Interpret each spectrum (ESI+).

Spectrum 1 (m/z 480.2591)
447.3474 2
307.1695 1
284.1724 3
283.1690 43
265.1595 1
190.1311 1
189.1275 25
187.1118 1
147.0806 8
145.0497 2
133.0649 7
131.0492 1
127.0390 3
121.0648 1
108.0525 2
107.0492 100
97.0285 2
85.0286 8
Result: Putatively 2-[1,7-bis(4-hydroxyphenyl)heptan-3-yloxy]-6-(hydroxymethyl)oxane-3,4,5-triol (C25H34O8, [M+NH4]+): OCC1OC(OC(CCCCc2ccc(O)cc2)CCc2ccc(O)cc2)C(O)C(O)C1O Stereochemistry is not determined. RT = 3.3 min.
Peak assignments: 85.0286: C4H5O2+; 97.0285: C5H5O2+; 107.0492: C7H7O+; 121.0648: C8H9O+; 127.0390: C6H7O3+; 131.0492: C9H7O+; 133.0649: C9H9O+; 145.0497: C6H9O4+; 147.0806: C10H11O+; 187.1118: C13H15O+; 189.1275: C13H17O+; 283.1690: C19H23O2+

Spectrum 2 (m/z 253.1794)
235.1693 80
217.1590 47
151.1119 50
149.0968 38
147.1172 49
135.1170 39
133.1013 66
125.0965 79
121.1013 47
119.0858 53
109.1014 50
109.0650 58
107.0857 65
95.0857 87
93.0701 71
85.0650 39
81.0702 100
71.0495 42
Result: Ion C15H25O3+, likely [M+H]+ of C15H24O3; structure open. RT = 3.7 min.
Peak assignments: 71.0495: C4H7O+; 81.0702: C6H9+; 85.0650: C5H9O+; 93.0701: C7H9+; 95.0857: C7H11+; 107.0857: C8H11+; 109.0650: C7H9O+; 109.1014: C8H13+; 119.0858: C9H11+; 125.0965: C8H13O+; 133.1013: C10H13+; 135.1170: C10H15+; 147.1172: C11H15+; 149.0968: C10H13O+; 151.1119: C10H15O+; 217.1590: C15H21O+ (loss of 2 H2O); 235.1693: C15H23O2+ (loss of H2O)

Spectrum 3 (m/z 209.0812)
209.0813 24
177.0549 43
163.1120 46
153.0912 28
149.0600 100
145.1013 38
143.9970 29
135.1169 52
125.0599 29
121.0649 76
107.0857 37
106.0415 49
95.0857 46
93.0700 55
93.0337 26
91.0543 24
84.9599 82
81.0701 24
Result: The ion is C11H13O4+. RT = 3.4 min.
Peak assignments: 81.0701: C6H9+; 91.0543: C7H7+; 93.0337: C6H5O+; 93.0700: C7H9+; 95.0857: C7H11+; 106.0415: C7H6O+•; 107.0857: C8H11+; 121.0649: C8H9O+ (loss of C3H4O3); 125.0599: C7H9O2+ (loss of C4H4O2); 149.0600: C9H9O2+ (loss of C2H4O2); 153.0912: C9H13O2+ (loss of C2O2); 177.0549: C10H9O3+ (loss of CH4O); 209.0813: C11H13O4+ precursor
Chance of each structure for C11H14O5 [M+H-H2O]+: Genipin, COC(=O)C1=COC(O)C2C(CO)=CCC12 (0.06); Verbenalol, COC(=O)C1=COC(O)C2C(C)CC(=O)C12 (0.04); COC(=O)C1=COC2OC3OC(C)CC2C13 (0.03); none of these (0.87)

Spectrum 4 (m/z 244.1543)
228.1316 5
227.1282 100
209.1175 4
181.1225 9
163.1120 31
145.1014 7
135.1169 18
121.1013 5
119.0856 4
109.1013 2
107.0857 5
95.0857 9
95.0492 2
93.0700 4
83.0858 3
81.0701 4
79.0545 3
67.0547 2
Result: The ion is C12H22NO4+. RT = 3.4 min.
Peak assignments: 81.0701: C6H9+; 95.0857: C7H11+; 107.0857: C8H11+; 135.1169: C10H15+; 145.1014: C11H13+ (loss of CH9NO4); 163.1120: C11H15O+ (loss of CH7NO3); 181.1225: C11H17O2+ (loss of CH5NO2); 209.1175: C12H17O3+ (loss of H2O + NH3); 227.1282: C12H19O4+ (loss of NH3)

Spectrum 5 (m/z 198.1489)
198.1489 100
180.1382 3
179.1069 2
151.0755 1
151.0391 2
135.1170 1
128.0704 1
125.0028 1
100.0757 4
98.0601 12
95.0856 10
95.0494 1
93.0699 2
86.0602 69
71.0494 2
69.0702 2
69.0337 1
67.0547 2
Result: The ion is C11H20NO2+. RT = 3.3 min.
Peak assignments: 86.0602: C4H8NO+; 95.0856: C7H11+; 98.0601: C5H8NO+; 100.0757: C5H10NO+ (loss of C6H10O); 198.1489: C11H20NO2+ precursor

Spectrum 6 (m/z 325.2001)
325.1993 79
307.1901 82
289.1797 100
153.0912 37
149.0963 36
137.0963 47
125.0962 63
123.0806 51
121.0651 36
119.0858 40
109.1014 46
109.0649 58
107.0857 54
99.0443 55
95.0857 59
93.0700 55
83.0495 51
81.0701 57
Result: Tentative composition C18H29O5+. RT = 3.4 min.
Peak assignments: 81.0701: C6H9+; 83.0495: C5H7O+; 93.0700: C7H9+; 95.0857: C7H11+; 99.0443: C5H7O2+; 107.0857: C8H11+; 109.0649: C7H9O+; 109.1014: C8H13+; 119.0858: C9H11+; 121.0651: C8H9O+; 123.0806: C8H11O+; 125.0962: C8H13O+; 137.0963: C9H13O+; 149.0963: C10H13O+; 153.0912: C9H13O2+; 289.1797: C18H25O3+ (loss of 2 H2O); 307.1901: C18H27O4+ (loss of H2O); 325.1993: C18H29O5+ precursor

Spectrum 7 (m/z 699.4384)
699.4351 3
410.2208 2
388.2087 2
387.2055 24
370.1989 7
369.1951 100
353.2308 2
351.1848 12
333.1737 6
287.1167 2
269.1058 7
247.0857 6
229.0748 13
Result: No annotation. RT = 3.8 min

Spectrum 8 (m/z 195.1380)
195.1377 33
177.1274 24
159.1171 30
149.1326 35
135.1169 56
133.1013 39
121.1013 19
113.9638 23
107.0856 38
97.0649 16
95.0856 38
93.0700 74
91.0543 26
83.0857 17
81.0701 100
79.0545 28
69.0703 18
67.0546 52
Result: The ion is C12H19O2+. RT = 3.7 min.
Peak assignments: 67.0546: C5H7+; 69.0703: C5H9+; 79.0545: C6H7+; 81.0701: C6H9+; 83.0857: C6H11+; 91.0543: C7H7+; 93.0700: C7H9+; 95.0856: C7H11+; 97.0649: C6H9O+ (loss of C6H10O); 107.0856: C8H11+ (loss of C4H8O2); 133.1013: C10H13+ (loss of C2H6O2); 135.1169: C10H15+ (loss of C2H4O2); 149.1326: C11H17+ (loss of CH2O2); 159.1171: C12H15+ (loss of 2 H2O); 177.1274: C12H17O+ (loss of H2O); 195.1377: C12H19O2+ precursor

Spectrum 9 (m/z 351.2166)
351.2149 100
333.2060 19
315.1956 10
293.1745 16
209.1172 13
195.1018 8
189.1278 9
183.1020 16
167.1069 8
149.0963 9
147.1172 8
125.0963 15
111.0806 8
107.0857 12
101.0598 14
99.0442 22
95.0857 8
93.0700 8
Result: The ion is C20H31O5+. RT = 3.6 min.
Peak assignments: 93.0700: C7H9+; 95.0857: C7H11+; 99.0442: C5H7O2+; 101.0598: C5H9O2+; 107.0857: C8H11+; 111.0806: C7H11O+; 125.0963: C8H13O+; 147.1172: C11H15+; 149.0963: C10H13O+; 167.1069: C10H15O2+; 183.1020: C10H15O3+; 189.1278: C13H17O+; 195.1018: C11H15O3+; 209.1172: C12H17O3+; 293.1745: C17H25O4+ (loss of C3H6O); 315.1956: C20H27O3+ (loss of 2 H2O); 333.2060: C20H29O4+ (loss of H2O); 351.2149: C20H31O5+ precursor

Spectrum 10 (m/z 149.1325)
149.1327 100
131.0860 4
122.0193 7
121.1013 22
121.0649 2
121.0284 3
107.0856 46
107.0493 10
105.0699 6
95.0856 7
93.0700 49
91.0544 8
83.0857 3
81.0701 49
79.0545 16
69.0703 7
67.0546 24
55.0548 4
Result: The ion is C11H17+. RT = 3.8 min.
Peak assignments: 55.0548: C4H7+ (loss of C7H10); 67.0546: C5H7+ (loss of C6H10); 69.0703: C5H9+ (loss of C6H8); 79.0545: C6H7+ (loss of C5H10); 81.0701: C6H9+ (loss of C5H8); 83.0857: C6H11+ (loss of C5H6); 91.0544: C7H7+ (loss of C4H10); 93.0700: C7H9+ (loss of C4H8); 95.0856: C7H11+ (loss of C4H6); 105.0699: C8H9+ (loss of C3H8); 107.0856: C8H11+ (loss of C3H6); 149.1327: C11H17+ precursor

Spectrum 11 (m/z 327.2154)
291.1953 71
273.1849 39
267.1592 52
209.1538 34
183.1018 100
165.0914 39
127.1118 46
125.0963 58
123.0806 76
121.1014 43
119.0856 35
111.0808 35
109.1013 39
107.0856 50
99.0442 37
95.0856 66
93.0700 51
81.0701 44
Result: Ion C18H31O5+, likely [M+H]+ of C18H30O5; structure open. RT = 3.4 min.
Peak assignments: 81.0701: C6H9+; 93.0700: C7H9+; 95.0856: C7H11+; 99.0442: C5H7O2+; 107.0856: C8H11+; 109.1013: C8H13+; 111.0808: C7H11O+; 119.0856: C9H11+; 123.0806: C8H11O+; 125.0963: C8H13O+; 127.1118: C8H15O+; 165.0914: C10H13O2+; 183.1018: C10H15O3+; 209.1538: C13H21O2+; 267.1592: C15H23O4+ (loss of C3H8O); 273.1849: C18H25O2+ (loss of 3 H2O); 291.1953: C18H27O3+ (loss of 2 H2O)

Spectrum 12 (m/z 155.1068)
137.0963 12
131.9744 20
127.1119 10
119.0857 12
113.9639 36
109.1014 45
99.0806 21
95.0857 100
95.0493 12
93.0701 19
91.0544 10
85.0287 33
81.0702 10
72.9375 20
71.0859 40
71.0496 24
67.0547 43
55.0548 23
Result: The ion is C9H15O2+. RT = 3.4 min.
Peak assignments: 55.0548: C4H7+; 67.0547: C5H7+ (loss of C4H8O2); 71.0496: C4H7O+ (loss of C5H8O); 71.0859: C5H11+ (loss of C4H4O2); 81.0702: C6H9+ (loss of C3H6O2); 85.0287: C4H5O2+ (loss of C5H10); 91.0544: C7H7+ (loss of C2H8O2); 93.0701: C7H9+ (loss of C2H6O2); 95.0493: C6H7O+ (loss of C3H8O); 95.0857: C7H11+ (loss of C2H4O2); 99.0806: C6H11O+ (loss of C3H4O); 109.1014: C8H13+ (loss of CH2O2); 119.0857: C9H11+ (loss of 2 H2O); 127.1119: C8H15O+ (loss of CO); 137.0963: C9H13O+ (loss of H2O)

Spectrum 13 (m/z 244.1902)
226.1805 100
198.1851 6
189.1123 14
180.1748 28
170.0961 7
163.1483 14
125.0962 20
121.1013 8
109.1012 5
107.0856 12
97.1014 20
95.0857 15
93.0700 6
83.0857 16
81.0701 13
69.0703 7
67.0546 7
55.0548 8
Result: Ion C13H26NO3+, likely [M+H]+ of C13H25NO3; structure open. RT = 3.7 min.
Peak assignments: 55.0548: C4H7+; 67.0546: C5H7+; 69.0703: C5H9+; 81.0701: C6H9+; 83.0857: C6H11+; 93.0700: C7H9+; 95.0857: C7H11+; 97.1014: C7H13+; 107.0856: C8H11+; 109.1012: C8H13+; 125.0962: C8H13O+; 163.1483: C12H19+ (loss of CH7NO3); 180.1748: C12H22N+ (loss of CH2O2 + H2O); 198.1851: C12H24NO+ (loss of CH2O2); 226.1805: C13H24NO2+ (loss of H2O)
Chance of each structure for C13H25NO3 [M+H]+: 13-amino-13-oxotridecanoic acid, NC(=O)CCCCCCCCCCCC(=O)O (in silico) (0.21); none of these (0.79)

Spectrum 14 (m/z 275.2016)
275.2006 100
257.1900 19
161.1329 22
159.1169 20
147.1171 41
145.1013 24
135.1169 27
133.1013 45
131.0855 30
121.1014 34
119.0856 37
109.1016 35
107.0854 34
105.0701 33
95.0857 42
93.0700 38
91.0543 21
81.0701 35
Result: The ion is C18H27O2+. May be an in-source fragment. RT = 3.7 min.
Peak assignments: 81.0701: C6H9+; 91.0543: C7H7+; 93.0700: C7H9+; 95.0857: C7H11+; 105.0701: C8H9+; 107.0854: C8H11+; 109.1016: C8H13+; 119.0856: C9H11+; 131.0855: C10H11+; 133.1013: C10H13+; 135.1169: C10H15+; 145.1013: C11H13+; 147.1171: C11H15+; 159.1169: C12H15+; 161.1329: C12H17+; 257.1900: C18H25O+ (loss of H2O); 275.2006: C18H27O2+ precursor

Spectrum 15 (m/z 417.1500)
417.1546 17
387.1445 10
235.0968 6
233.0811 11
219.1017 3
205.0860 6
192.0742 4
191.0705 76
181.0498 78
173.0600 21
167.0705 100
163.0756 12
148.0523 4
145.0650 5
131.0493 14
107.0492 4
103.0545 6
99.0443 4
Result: No annotation. RT = 3.4 min

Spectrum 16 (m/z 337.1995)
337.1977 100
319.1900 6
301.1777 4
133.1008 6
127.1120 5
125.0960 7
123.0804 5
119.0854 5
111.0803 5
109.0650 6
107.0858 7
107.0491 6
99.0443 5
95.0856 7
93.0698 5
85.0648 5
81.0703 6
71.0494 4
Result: No annotation. RT = 3.3 min

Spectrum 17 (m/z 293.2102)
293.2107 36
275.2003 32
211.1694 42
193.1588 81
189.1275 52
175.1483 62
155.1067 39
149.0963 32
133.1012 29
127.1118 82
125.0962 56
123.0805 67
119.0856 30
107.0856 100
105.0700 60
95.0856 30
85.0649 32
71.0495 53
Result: The ion is C18H29O3+. RT = 3.3 min.
Peak assignments: 71.0495: C4H7O+; 85.0649: C5H9O+; 95.0856: C7H11+; 105.0700: C8H9+; 107.0856: C8H11+; 119.0856: C9H11+; 123.0805: C8H11O+; 125.0962: C8H13O+; 127.1118: C8H15O+; 133.1012: C10H13+; 149.0963: C10H13O+; 155.1067: C9H15O2+; 175.1483: C13H19+; 189.1275: C13H17O+; 193.1588: C13H21O+; 211.1694: C13H23O2+ (loss of C5H6O); 275.2003: C18H27O2+ (loss of H2O); 293.2107: C18H29O3+ precursor

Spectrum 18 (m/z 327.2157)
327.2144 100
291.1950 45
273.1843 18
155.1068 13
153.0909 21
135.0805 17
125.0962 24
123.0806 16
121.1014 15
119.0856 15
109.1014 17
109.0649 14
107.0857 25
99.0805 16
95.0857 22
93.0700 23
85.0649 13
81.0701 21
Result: Unassigned. RT = 3.8 min

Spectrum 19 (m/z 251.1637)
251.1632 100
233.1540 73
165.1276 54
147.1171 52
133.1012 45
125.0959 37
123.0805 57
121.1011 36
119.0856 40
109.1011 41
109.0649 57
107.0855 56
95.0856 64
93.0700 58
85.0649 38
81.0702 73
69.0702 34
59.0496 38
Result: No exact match. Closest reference: FA 18:3;O2 ([M+H-H2O]+ 293.2111), shifted by -42.0470 (-C3H6). Ion formula C15H23O3+. The link is tentative. RT = 3.7 min.
Peak assignments: 69.0702: C5H9+; 81.0702: C6H9+; 85.0649: C5H9O+; 93.0700: C7H9+; 95.0856: C7H11+; 107.0855: C8H11+; 109.0649: C7H9O+; 109.1011: C8H13+; 119.0856: C9H11+; 123.0805: C8H11O+; 125.0959: C8H13O+; 133.1012: C10H13+; 147.1171: C11H15+; 233.1540: C15H21O2+ (loss of H2O); 251.1632: C15H23O3+ precursor

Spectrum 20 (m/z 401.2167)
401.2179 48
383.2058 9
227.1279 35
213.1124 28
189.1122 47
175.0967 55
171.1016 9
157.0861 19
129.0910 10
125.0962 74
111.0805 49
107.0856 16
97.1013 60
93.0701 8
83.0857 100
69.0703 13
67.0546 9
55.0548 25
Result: Tentative composition C20H33O8+. RT = 3.7 min.
Peak assignments: 55.0548: C4H7+; 67.0546: C5H7+; 69.0703: C5H9+; 83.0857: C6H11+; 93.0701: C7H9+; 97.1013: C7H13+; 107.0856: C8H11+; 111.0805: C7H11O+; 125.0962: C8H13O+; 129.0910: C7H13O2+; 157.0861: C8H13O3+; 171.1016: C9H15O3+; 175.0967: C8H15O4+; 189.1122: C9H17O4+; 213.1124: C11H17O4+; 227.1279: C12H19O4+; 383.2058: C20H31O7+ (loss of H2O); 401.2179: C20H33O8+ precursor

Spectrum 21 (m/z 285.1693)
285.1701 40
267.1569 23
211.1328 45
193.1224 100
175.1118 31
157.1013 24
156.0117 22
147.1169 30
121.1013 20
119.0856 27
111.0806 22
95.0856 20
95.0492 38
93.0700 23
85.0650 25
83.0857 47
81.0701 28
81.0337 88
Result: The ion is C15H25O5+. RT = 3.8 min.
Peak assignments: 81.0337: C5H5O+; 81.0701: C6H9+; 83.0857: C6H11+; 85.0650: C5H9O+; 93.0700: C7H9+; 95.0492: C6H7O+; 95.0856: C7H11+; 111.0806: C7H11O+; 119.0856: C9H11+; 147.1169: C11H15+; 157.1013: C12H13+; 175.1118: C12H15O+; 193.1224: C12H17O2+ (loss of C3H8O3); 211.1328: C12H19O3+ (loss of C3H6O2); 285.1701: C15H25O5+ precursor

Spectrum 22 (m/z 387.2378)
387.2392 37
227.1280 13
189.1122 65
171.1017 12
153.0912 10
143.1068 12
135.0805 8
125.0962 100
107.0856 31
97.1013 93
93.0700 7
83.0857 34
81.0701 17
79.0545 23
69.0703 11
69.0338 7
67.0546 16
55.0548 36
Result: The ion is C20H35O7+. RT = 3.8 min.
Peak assignments: 55.0548: C4H7+; 67.0546: C5H7+; 69.0338: C4H5O+; 69.0703: C5H9+; 79.0545: C6H7+; 81.0701: C6H9+; 83.0857: C6H11+; 93.0700: C7H9+; 97.1013: C7H13+; 107.0856: C8H11+; 125.0962: C8H13O+; 135.0805: C9H11O+; 143.1068: C8H15O2+; 153.0912: C9H13O2+; 171.1017: C9H15O3+; 189.1122: C9H17O4+; 227.1280: C12H19O4+; 387.2392: C20H35O7+ precursor

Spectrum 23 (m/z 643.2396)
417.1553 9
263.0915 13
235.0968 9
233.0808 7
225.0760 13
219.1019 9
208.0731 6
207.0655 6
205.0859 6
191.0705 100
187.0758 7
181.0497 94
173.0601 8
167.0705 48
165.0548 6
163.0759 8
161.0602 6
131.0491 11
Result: C33H38O13, seen as [M+H]+. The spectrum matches HDPP-syringaresinol, COc1cc(C(=O)C(CO)Oc2c(OC)cc(C3OCC4C(c5cc(OC)c(O)c(OC)c5)OCC34)cc2OC)cc(OC)c1O (MSI level 2). RT = 3.6 min.
Peak assignments: 131.0491: C9H7O+; 161.0602: C10H9O2+; 163.0759: C10H11O2+; 165.0548: C9H9O3+; 167.0705: C9H11O3+; 173.0601: C11H9O2+; 181.0497: C9H9O4+ from *C(=O)c1cc(OC)c(O)c(OC)c1; 187.0758: C12H11O2+; 191.0705: C11H11O3+; 205.0859: C12H13O3+; 207.0655: C11H11O4+; 219.1019: C13H15O3+; 225.0760: C11H13O5+ from *C(CO)C(=O)c1cc(OC)c(O)c(OC)c1; 233.0808: C13H13O4+; 235.0968: C13H15O4+; 263.0915: C14H15O5+; 417.1553: C22H25O8+

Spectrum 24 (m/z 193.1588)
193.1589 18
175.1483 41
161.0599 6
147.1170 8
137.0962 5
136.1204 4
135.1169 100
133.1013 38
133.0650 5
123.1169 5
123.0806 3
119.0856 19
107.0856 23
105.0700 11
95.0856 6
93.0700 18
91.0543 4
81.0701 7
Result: The ion is C13H21O+. RT = 3.5 min.
Peak assignments: 81.0701: C6H9+; 93.0700: C7H9+; 95.0856: C7H11+ (loss of C6H10O); 105.0700: C8H9+ (loss of C5H12O); 107.0856: C8H11+ (loss of C5H10O); 119.0856: C9H11+ (loss of C4H10O); 123.1169: C9H15+ (loss of C4H6O); 133.1013: C10H13+ (loss of C3H8O); 135.1169: C10H15+ (loss of C3H6O); 137.0962: C9H13O+ (loss of C4H8); 147.1170: C11H15+ (loss of C2H6O); 175.1483: C13H19+ (loss of H2O); 193.1589: C13H21O+ precursor

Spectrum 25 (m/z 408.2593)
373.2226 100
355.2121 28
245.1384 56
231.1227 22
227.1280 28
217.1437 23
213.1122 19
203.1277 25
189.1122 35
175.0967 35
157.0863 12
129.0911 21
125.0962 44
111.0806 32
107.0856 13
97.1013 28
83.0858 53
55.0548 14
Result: Ion C19H38NO8+, likely [M+NH4]+ of C19H34O8; structure open. RT = 3.6 min.
Peak assignments: 55.0548: C4H7+; 83.0858: C6H11+; 97.1013: C7H13+; 107.0856: C8H11+; 111.0806: C7H11O+; 125.0962: C8H13O+; 129.0911: C7H13O2+; 157.0863: C8H13O3+; 175.0967: C8H15O4+; 189.1122: C9H17O4+; 203.1277: C10H19O4+; 213.1122: C11H17O4+; 217.1437: C11H21O4+; 231.1227: C11H19O5+; 245.1384: C12H21O5+; 355.2121: C19H31O6+ (loss of 2 H2O + NH3); 373.2226: C19H33O7+ (loss of H2O + NH3)

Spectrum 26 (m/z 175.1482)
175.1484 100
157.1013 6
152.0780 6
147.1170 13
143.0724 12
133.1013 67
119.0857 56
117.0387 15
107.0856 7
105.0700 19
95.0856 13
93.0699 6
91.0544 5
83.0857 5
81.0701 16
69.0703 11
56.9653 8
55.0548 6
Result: The ion is C13H19+. RT = 3.5 min.
Peak assignments: 55.0548: C4H7+; 69.0703: C5H9+; 81.0701: C6H9+ (loss of C7H10); 83.0857: C6H11+ (loss of C7H8); 91.0544: C7H7+ (loss of C6H12); 93.0699: C7H9+ (loss of C6H10); 95.0856: C7H11+ (loss of C6H8); 105.0700: C8H9+ (loss of C5H10); 107.0856: C8H11+ (loss of C5H8); 119.0857: C9H11+ (loss of C4H8); 133.1013: C10H13+ (loss of C3H6); 147.1170: C11H15+ (loss of C2H4); 175.1484: C13H19+ precursor

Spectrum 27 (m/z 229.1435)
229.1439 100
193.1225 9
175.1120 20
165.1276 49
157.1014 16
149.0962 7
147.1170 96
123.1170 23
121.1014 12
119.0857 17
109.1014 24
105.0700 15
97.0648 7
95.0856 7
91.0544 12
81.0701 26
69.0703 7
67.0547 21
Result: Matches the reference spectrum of FA 12:2;O2: C12H20O4, ion [M+H]+. RT = 3.5 min.
Peak assignments: 67.0547: C5H7+; 69.0703: C5H9+; 81.0701: C6H9+; 91.0544: C7H7+; 95.0856: C7H11+; 97.0648: C6H9O+; 105.0700: C8H9+; 109.1014: C8H13+; 119.0857: C9H11+; 123.1170: C9H15+; 147.1170: C11H15+ (loss of CH6O4); 157.1014: C12H13+ (loss of H8O4); 165.1276: C11H17O+ (loss of CH2O2 + H2O); 175.1120: C12H15O+ (loss of 3 H2O); 193.1225: C12H17O2+ (loss of 2 H2O); 229.1439: C12H21O4+ precursor

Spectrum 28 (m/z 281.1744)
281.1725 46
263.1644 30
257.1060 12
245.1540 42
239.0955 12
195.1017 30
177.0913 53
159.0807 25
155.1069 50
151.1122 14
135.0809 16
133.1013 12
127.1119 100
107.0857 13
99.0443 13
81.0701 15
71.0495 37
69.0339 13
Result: The ion is C16H25O4+. RT = 3.4 min.
Peak assignments: 69.0339: C4H5O+; 71.0495: C4H7O+; 81.0701: C6H9+; 99.0443: C5H7O2+; 107.0857: C8H11+; 127.1119: C8H15O+; 133.1013: C10H13+; 135.0809: C9H11O+; 151.1122: C10H15O+; 155.1069: C9H15O2+; 177.0913: C11H13O2+; 195.1017: C11H15O3+ (loss of C5H10O); 245.1540: C16H21O2+ (loss of 2 H2O); 263.1644: C16H23O3+ (loss of H2O); 281.1725: C16H25O4+ precursor

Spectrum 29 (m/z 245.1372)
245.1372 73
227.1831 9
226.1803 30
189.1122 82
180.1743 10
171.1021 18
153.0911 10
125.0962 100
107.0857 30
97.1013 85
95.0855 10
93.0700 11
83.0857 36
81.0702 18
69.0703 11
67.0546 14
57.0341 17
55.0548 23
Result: Level 3: related to the [M+H]+ ion of Diethyl 2-methyl-3-oxosuccinate, CCOC(=O)C(=O)C(C)C(=O)OCC, with +C3H6 (+42.0470 Da). Formula C12H20O5, [M+H]+. The link is tentative. RT = 3.7 min.
Peak assignments: 55.0548: C4H7+; 57.0341: C3H5O+; 67.0546: C5H7+; 69.0703: C5H9+; 81.0702: C6H9+; 83.0857: C6H11+; 93.0700: C7H9+; 97.1013: C7H13+; 107.0857: C8H11+; 125.0962: C8H13O+; 153.0911: C9H13O2+ (loss of C3H8O3); 171.1021: C9H15O3+ (loss of C3H6O2); 189.1122: C9H17O4+ (loss of C3H4O); 245.1372: C12H21O5+ precursor

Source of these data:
Sample origin: Homo sapiens
MS platform: Q Exactive
Study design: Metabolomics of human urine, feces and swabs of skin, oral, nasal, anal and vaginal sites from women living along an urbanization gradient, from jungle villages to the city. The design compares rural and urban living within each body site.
Extract: ethanol-water (9:1)
Clinical group: healthy
Method: C18 positive ESI, Q Exactive
Material: vagina
Project: Amerindians UrbanizationGradient
